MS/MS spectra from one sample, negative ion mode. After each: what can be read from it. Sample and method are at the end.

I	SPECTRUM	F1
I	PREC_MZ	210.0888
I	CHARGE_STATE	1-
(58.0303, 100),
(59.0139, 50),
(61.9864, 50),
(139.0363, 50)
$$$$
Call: Ion formula C9H12N3O3-; adduct and structure open. RT = 120 s.
Peak formulas, by exact mass: 58.0303: C2H4NO-; 59.0139: C2H3O2-

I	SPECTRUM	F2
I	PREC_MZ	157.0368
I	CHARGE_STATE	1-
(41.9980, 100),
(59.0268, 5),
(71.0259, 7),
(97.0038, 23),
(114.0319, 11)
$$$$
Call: Allantoin, C4H6N4O3, [M-H]-, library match (level 2). SMILES NC(=O)NC1NC(=O)NC1=O. (Organoheterocyclic compounds / Azoles). RT = 177 s.
Peak formulas, by exact mass: 41.9980: CNO- cyanate; 71.0259: C2H3N2O- (loss of C2H2N2O2); 97.0038: C3HN2O2- (loss of CH4N2O); 114.0319: C3H4N3O2- (loss of HNCO)

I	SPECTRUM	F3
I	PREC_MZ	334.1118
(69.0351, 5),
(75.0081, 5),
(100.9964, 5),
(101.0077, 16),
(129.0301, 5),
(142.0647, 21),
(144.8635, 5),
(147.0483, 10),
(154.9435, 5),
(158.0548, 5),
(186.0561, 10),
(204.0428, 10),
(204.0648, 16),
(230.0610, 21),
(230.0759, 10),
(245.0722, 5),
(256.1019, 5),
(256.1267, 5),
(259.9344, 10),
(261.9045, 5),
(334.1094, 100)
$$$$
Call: No confident match or formula. RT = 170 s

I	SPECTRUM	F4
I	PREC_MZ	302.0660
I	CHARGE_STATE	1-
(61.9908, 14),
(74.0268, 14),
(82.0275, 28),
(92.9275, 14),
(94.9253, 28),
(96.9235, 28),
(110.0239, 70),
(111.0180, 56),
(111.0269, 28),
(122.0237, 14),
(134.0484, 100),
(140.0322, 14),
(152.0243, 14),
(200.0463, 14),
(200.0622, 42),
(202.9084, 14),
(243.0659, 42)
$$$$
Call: Ion formula C10H13ClN5O4-; adduct and structure open. This ion alone may not settle the call. RT = 162 s.
Peak formulas, by exact mass: 110.0239: C5H4NO2-; 200.0463: C10H6N3O2-; 243.0659: C9H12ClN4O2- (loss of CHNO2)

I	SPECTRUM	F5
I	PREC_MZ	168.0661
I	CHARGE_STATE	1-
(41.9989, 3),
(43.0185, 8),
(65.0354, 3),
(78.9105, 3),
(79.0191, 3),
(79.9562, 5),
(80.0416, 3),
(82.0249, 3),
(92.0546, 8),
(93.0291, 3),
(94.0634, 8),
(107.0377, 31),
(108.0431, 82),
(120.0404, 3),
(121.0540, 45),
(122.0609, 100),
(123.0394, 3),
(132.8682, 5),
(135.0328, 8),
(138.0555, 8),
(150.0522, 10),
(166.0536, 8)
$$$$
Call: Neutral formula C8H11NO3 ([M-H]-); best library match pyridoxine, SMILES Cc1ncc(CO)c(CO)c1O. A positional isomer or stereoisomer could give the same spectrum. Class: Organoheterocyclic compounds > Pyridines and derivatives. RT = 93 s.
Peak formulas, by exact mass: 107.0377: C6H5NO-•; 121.0540: C7H7NO-•; 122.0609: C7H8NO- (loss of CH2O2); 138.0555: C7H8NO2- (loss of CH2O)

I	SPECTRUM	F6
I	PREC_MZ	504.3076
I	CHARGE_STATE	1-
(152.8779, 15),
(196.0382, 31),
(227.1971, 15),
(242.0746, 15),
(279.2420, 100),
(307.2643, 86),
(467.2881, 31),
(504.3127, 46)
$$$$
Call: Level 3: LPE 20:2 | C25H48NO7P | [M-H]-. Double-bond position and branching are not determined. RT = 182 s.
Peak formulas, by exact mass: 196.0382: C5H11NO5P-; 307.2643: C20H35O2-; 504.3127: precursor

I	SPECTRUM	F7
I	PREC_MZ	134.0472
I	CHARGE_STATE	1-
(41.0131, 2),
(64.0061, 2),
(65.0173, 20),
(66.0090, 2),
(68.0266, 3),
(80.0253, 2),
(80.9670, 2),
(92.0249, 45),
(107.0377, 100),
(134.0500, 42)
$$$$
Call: C5H5N5, seen as [M-H]-. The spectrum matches Adenine, Nc1ncnc2[nH]cnc12 (MSI level 2). Isomers are not excluded. (Organoheterocyclic compounds / Imidazopyrimidines). RT = 92 s.
Peak formulas, by exact mass: 80.0253: C3H2N3- (loss of C2H2N2); 92.0249: C4H2N3- (loss of CH2N2)

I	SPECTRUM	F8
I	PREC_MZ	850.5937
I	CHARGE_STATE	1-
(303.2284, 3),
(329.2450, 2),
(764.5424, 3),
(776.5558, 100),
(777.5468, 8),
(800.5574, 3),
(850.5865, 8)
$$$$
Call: Ion formula C48H85NO9P-; adduct and structure open. Class: Glycerophospholipids. RT = 137 s.
Peak formulas, by exact mass: 776.5558: C45H79NO7P- (loss of C3H6O2); 777.5468: C45H78O8P- (loss of C3H7NO); 850.5865: precursor

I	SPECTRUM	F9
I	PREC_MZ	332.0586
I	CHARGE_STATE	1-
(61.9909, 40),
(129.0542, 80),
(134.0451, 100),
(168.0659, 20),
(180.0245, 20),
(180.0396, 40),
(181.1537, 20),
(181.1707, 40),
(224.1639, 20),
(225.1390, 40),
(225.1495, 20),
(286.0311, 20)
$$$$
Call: Ion formula C11H15ClN5O3S-; adduct and structure open. This ion alone may not settle the call. RT = 95 s.
Peak formulas, by exact mass: 286.0311: C10H11ClN4O2S-•

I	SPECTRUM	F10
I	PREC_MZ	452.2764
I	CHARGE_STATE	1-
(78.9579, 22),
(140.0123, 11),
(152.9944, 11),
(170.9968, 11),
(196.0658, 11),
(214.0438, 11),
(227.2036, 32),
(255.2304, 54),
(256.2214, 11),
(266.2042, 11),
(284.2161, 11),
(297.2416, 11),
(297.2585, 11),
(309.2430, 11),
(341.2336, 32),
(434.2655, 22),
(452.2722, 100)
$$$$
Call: Level 3: LPE 16:0 | C21H44NO7P | [M-H]-. RT = 184 s.
Peak formulas, by exact mass: 78.9579: O3P-; 140.0123: C2H7NO4P-; 266.2042: C20H26-•; 297.2416: C18H33O3-; 309.2430: C19H33O3-; 434.2655: C21H41NO6P- (loss of H2O)

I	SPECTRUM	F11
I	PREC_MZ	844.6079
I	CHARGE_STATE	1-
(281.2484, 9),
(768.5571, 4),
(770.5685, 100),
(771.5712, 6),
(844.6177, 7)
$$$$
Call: Ion formula C46H87NO10P-; adduct and structure open. Class: Glycerophospholipids. RT = 140 s.
Peak formulas, by exact mass: 281.2484: C18H33O2-; 770.5685: C43H81NO8P- (loss of C3H6O2)

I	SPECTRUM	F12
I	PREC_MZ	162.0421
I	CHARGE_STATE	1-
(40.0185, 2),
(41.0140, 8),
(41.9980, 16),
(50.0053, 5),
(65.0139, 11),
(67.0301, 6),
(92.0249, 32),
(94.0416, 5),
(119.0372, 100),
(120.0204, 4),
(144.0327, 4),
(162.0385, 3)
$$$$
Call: Neutral formula C6H5N5O ([M-H]-); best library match Pterin, SMILES n1c(O)c2nccnc2[nH]c1=N. No standard was run, so an isomer is possible. (Pteridines and derivatives). RT = 182 s.
Peak formulas, by exact mass: 65.0139: C3HN2- (loss of C3H3N3O); 67.0301: C3H3N2- (loss of C3HN3O); 92.0249: C4H2N3- (loss of C2H2N2O); 94.0416: C4H4N3- (loss of C2N2O); 119.0372: C5H3N4- (loss of HNCO)

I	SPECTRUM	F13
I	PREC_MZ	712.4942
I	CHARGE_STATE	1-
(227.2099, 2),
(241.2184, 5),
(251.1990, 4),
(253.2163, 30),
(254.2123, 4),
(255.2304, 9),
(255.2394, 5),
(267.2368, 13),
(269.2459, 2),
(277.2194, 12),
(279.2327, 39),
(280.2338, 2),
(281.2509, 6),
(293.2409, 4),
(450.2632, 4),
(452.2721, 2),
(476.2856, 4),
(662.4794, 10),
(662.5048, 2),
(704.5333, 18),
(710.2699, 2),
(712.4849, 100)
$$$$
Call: [M-H]- of PE 16:1_18:2, C39H72NO8P (rule-based lipid annotation). RT = 147 s.
Peak formulas, by exact mass: 241.2184: C15H29O2-; 253.2163: C16H29O2-; 254.2123: C15H28NO2-; 279.2327: C18H31O2-; 450.2632: C21H41NO7P-; 662.4794: C35H69NO8P- (loss of C4H2); 712.4849: precursor

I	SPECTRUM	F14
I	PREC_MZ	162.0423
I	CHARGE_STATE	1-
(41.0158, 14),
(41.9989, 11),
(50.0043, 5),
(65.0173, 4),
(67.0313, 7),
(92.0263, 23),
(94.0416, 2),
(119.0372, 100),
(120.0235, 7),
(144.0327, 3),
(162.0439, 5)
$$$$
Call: C6H5N5O, seen as [M-H]-. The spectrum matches Pterin, N=c1nc(O)c2nccnc2[nH]1 (MSI level 2). Belongs to Organoheterocyclic compounds > Pteridines and derivatives. RT = 178 s.
Peak formulas, by exact mass: 50.0043: C3N-; 67.0313: C3H3N2- (loss of C3HN3O); 92.0263: C4H2N3- (loss of C2H2N2O); 94.0416: C4H4N3- (loss of C2N2O); 119.0372: C5H3N4- (loss of HNCO); 162.0439: precursor

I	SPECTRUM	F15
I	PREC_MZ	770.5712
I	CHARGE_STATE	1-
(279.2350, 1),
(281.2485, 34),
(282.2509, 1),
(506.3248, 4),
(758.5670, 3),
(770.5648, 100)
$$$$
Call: C43H81NO8P-; most likely C43H82NO8P as [M-H]-. No structure assigned. Class: Glycerophospholipids. RT = 143 s.
Peak formulas, by exact mass: 281.2485: C18H33O2-; 506.3248: C25H49NO7P-; 770.5648: precursor

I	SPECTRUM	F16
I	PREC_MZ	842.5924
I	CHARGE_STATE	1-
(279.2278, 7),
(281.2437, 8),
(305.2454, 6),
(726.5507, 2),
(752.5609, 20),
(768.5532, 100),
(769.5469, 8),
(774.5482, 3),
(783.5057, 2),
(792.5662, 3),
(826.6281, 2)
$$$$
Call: C44H82NO8P, [M+CH3COO]-: PC 36:3 or an isomer (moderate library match). (phosphatidylcholine). RT = 140 s.
Peak formulas, by exact mass: 768.5532: C43H79NO8P- (loss of C3H6O2)

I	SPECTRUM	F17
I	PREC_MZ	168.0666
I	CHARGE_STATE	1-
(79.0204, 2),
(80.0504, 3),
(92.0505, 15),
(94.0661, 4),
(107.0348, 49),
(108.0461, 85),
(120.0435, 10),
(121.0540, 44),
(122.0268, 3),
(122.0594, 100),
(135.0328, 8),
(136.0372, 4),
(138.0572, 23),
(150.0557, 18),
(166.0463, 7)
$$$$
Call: [M-H]- of pyridoxine (C8H11NO3); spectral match. Cc1ncc(CO)c(CO)c1O Stereochemistry is not determined. Class: Pyridines and derivatives. RT = 98 s.
Peak formulas, by exact mass: 80.0504: C5H6N- (loss of C3H4O3); 92.0505: C6H6N- (loss of C2H4O3); 94.0661: C6H8N- (loss of C2H2O3); 108.0461: C6H6NO- (loss of C2H4O2); 121.0540: C7H7NO-•; 138.0572: C7H8NO2- (loss of CH2O); 150.0557: C8H8NO2- (loss of H2O)

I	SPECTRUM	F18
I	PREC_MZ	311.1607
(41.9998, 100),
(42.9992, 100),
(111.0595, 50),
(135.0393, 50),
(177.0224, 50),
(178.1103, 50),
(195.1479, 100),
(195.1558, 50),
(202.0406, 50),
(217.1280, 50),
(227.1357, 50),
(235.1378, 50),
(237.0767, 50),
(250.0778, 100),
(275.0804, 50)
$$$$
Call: Not annotated. RT = 172 s

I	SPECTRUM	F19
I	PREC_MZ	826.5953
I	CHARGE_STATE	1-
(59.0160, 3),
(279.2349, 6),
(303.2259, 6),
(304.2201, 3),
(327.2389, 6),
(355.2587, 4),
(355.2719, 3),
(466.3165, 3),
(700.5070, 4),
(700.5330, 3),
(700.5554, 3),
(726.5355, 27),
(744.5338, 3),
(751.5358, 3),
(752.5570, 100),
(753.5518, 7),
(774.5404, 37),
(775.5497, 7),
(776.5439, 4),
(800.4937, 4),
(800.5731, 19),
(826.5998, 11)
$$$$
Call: Ion formula C46H85NO9P-; adduct and structure open. Class: Glycerophospholipids. RT = 140 s.
Peak formulas, by exact mass: 279.2349: C18H31O2-; 752.5570: C43H79NO7P- (loss of C3H6O2); 774.5404: C45H77NO7P- (loss of CH8O2); 826.5998: precursor

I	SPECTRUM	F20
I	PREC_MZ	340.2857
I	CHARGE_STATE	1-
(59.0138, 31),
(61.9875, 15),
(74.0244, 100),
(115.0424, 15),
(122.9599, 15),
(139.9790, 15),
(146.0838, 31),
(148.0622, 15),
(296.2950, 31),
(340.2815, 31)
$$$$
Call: Ion formula C20H38NO3-; adduct and structure open. RT = 127 s.
Peak formulas, by exact mass: 59.0138: C2H3O2-; 74.0244: C2H4NO2-; 296.2950: C19H38NO- (loss of CO2); 340.2815: precursor

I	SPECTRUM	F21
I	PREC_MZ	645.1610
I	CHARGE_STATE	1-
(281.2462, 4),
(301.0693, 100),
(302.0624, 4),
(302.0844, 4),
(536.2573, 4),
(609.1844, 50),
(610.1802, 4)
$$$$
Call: Hesperidin, COc1ccc(C2CC(=O)c3c(O)cc(OC4OC(COC5OC(C)C(O)C(O)C5O)C(O)C(O)C4O)cc3O2)cc1O or a close isomer (C28H34O15, [M+Cl]-). Class: Flavonoids. RT = 179 s.
Peak formulas, by exact mass: 609.1844: C28H33O15- (loss of HCl)
Structure candidates for C28H34O15 [M+Cl]-, most likely first: 0.22 Hesperidin, COc1ccc(C2CC(=O)c3c(O)cc(OC4OC(COC5OC(C)C(O)C(O)C5O)C(O)C(O)C4O)cc3O2)cc1O; 0.06 Clematin, COc1cc(C2CC(=O)c3c(O)cc(OC4OC(COC5OC(C)C(O)C(O)C5O)C(O)C(O)C4O)cc3O2)ccc1O; 0.72 none of these

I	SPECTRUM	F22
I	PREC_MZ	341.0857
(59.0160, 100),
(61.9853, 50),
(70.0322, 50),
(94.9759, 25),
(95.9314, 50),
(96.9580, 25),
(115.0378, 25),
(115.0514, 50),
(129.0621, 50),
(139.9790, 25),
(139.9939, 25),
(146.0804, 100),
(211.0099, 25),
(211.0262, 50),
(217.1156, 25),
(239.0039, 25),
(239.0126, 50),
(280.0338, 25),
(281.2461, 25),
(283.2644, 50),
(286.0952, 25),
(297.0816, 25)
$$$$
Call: Unassigned. RT = 101 s

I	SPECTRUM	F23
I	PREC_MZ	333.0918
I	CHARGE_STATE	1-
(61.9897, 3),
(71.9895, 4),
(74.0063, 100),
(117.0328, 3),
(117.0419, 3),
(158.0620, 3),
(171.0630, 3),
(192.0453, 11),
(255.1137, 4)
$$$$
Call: [M-H]- of Penicillin G (C16H18N2O4S); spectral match. CC1(C)SC2C(N=C(O)Cc3ccccc3)C(=O)N2C1C(=O)O Stereochemistry is not determined. (Organic acids and derivatives > Carboxylic acids and derivatives). RT = 129 s.
Peak formulas, by exact mass: 74.0063: C2H4NS-; 158.0620: C10H8NO-; 255.1137: C15H15N2O2- (loss of CH2O2S)

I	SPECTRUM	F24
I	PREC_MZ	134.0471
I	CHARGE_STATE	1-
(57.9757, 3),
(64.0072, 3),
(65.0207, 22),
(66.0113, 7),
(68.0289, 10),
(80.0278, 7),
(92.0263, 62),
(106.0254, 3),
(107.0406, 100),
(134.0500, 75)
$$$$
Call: Neutral formula C5H5N5 ([M-H]-); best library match Adenine, SMILES Nc1ncnc2[nH]cnc12. Compound class: Imidazopyrimidines. RT = 95 s.
Peak formulas, by exact mass: 92.0263: C4H2N3- (loss of CH2N2)

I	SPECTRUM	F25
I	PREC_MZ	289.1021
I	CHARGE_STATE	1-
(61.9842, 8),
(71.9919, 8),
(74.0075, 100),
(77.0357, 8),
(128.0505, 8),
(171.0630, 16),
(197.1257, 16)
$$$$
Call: C15H17N2O2S-; most likely C15H18N2O2S as [M-H]-. No structure assigned. RT = 129 s.
Peak formulas, by exact mass: 71.9919: C2H2NS-; 74.0075: C2H4NS-; 128.0505: C9H6N-
Structure candidates for C15H18N2O2S [M-H]-, most likely first: 0.20 CC1(C)CN2C(=O)C(NC(=O)Cc3ccccc3)C2S1 (in silico); 0.03 CC1SC2C(NC(=O)Cc3ccccc3)C(=O)N2C1C; 0.77 none of these

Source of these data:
Source: Homo sapiens
Instrument: ABI Sciex 6600 TripleTOF
Genotype: wild type
Strain: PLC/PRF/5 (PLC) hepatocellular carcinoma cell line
Material: Cultured cells
Sample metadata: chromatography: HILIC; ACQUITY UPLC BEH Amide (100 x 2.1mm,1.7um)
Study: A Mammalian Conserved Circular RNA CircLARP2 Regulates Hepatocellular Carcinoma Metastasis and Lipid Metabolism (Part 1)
